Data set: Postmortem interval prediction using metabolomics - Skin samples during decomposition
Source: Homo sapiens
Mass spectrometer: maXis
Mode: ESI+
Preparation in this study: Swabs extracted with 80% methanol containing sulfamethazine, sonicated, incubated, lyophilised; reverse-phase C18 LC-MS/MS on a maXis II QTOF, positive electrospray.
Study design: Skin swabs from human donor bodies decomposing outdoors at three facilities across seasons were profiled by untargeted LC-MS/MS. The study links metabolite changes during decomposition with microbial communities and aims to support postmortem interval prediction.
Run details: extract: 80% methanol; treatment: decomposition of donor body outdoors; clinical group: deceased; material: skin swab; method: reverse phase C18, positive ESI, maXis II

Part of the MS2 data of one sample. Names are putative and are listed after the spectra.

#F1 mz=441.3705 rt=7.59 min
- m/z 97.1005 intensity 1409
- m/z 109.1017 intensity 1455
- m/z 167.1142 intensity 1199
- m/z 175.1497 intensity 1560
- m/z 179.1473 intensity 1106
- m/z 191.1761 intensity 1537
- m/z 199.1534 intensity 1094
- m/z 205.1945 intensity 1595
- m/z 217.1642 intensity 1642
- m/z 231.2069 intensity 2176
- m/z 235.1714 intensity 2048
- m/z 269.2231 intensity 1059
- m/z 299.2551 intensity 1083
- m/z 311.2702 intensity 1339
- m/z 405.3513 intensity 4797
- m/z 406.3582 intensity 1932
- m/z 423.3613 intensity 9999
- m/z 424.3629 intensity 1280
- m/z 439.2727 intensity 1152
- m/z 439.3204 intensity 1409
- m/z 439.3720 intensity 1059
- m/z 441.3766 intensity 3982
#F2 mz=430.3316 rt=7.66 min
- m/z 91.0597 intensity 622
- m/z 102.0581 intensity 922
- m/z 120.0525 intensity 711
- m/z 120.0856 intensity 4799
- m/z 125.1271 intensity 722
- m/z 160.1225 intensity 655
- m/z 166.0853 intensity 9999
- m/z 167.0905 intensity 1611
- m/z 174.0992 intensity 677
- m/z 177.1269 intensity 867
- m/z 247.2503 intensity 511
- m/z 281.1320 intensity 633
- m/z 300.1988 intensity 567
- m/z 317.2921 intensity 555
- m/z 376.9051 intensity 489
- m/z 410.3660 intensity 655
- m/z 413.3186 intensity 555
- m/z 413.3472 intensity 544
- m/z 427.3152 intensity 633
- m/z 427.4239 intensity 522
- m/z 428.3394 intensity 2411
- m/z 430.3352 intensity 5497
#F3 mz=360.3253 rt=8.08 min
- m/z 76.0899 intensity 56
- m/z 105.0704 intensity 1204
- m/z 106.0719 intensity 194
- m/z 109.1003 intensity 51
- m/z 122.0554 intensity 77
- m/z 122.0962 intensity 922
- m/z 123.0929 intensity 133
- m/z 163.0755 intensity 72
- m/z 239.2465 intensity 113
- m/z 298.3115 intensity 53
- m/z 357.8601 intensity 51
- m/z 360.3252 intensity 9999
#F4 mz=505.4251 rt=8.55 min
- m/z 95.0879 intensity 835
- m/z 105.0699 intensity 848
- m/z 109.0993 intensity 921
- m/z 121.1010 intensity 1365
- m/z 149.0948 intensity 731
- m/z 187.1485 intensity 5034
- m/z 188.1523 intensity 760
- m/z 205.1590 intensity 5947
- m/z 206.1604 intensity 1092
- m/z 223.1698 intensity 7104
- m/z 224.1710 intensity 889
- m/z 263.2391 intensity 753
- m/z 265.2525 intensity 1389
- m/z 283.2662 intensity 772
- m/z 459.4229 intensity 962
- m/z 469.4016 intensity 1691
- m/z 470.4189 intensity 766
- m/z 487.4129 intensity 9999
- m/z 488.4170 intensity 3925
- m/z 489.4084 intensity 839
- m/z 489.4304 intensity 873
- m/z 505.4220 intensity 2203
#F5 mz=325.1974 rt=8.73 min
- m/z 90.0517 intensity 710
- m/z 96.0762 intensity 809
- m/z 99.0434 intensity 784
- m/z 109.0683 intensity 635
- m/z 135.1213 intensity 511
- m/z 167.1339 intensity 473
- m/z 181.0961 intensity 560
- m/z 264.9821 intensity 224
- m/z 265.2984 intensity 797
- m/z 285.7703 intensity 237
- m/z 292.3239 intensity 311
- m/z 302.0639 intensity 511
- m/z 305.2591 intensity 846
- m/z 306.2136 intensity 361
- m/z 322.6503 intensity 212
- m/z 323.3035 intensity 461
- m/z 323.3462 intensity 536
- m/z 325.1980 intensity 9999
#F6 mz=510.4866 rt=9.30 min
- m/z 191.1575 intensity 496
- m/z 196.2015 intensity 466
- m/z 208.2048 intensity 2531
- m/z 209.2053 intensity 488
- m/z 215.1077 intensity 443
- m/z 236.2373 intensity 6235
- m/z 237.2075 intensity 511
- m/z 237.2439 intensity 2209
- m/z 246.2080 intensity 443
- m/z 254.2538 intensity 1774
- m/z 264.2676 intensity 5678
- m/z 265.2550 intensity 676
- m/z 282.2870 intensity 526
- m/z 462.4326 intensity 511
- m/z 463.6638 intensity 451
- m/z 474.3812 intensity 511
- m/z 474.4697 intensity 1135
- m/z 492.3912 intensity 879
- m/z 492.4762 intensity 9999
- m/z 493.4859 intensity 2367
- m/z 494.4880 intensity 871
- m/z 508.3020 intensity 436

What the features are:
F1 (441.3705): Composition C30H49O2+; not identified further.
Assigned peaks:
  97.1005: C7H13+
  109.1017: C8H13+
  175.1497: C13H19+
  205.1945: C15H25+
  235.1714: C15H23O2+
  311.2702: C23H35+
  405.3513: C30H45+ (2 H2O lost)
  423.3613: C30H47O+ (H2O lost)
F2 (430.3316): Composition C27H44NO3+; not identified further.
Assigned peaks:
  166.0853: C9H12NO2+
  177.1269: C12H17O+
  300.1988: C19H26NO2+
  430.3352: precursor
F3 (360.3253): Ion C24H42NO+, likely [M+H]+ of C24H41NO; structure open. Likely class: Fatty Acyls.
Assigned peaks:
  105.0704: C8H9+
  109.1003: C8H13+
  122.0962: C8H12N+
  360.3252: precursor
Structure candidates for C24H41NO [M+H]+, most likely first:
  30% C16 0 N-Acyl 2-phenylethylamine, CCCCCCCCCCCCCCCC(=O)NCCc1ccccc1
  70% none of these
F4 (505.4251): Ion formula probably C32H57O4+.
Assigned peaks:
  105.0699: C8H9+
  121.1010: C9H13+
  149.0948: C10H13O+
  187.1485: C14H19+
  205.1590: C14H21O+
  223.1698: C14H23O2+
  263.2391: C18H31O+
  265.2525: C18H33O+
  283.2662: C18H35O2+
  459.4229: C31H55O2+ (CH2O2 lost)
  469.4016: C32H53O2+ (2 H2O lost)
  487.4129: C32H55O3+ (H2O lost)
  505.4220: precursor
F5 (325.1974): Not annotated.
F6 (510.4866): Ion C32H64NO3+, likely [M+H]+ of C32H63NO3; structure open. Likely class: Sphingolipids.
Assigned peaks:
  208.2048: C14H26N+
  236.2373: C16H30N+
  246.2080: C13H28NO3+
  264.2676: C18H34N+
  265.2550: C18H33O+
  462.4326: C30H56NO2+ (C2H8O lost)
  474.4697: C32H60NO+ (2 H2O lost)
  492.4762: C32H62NO2+ (H2O lost)
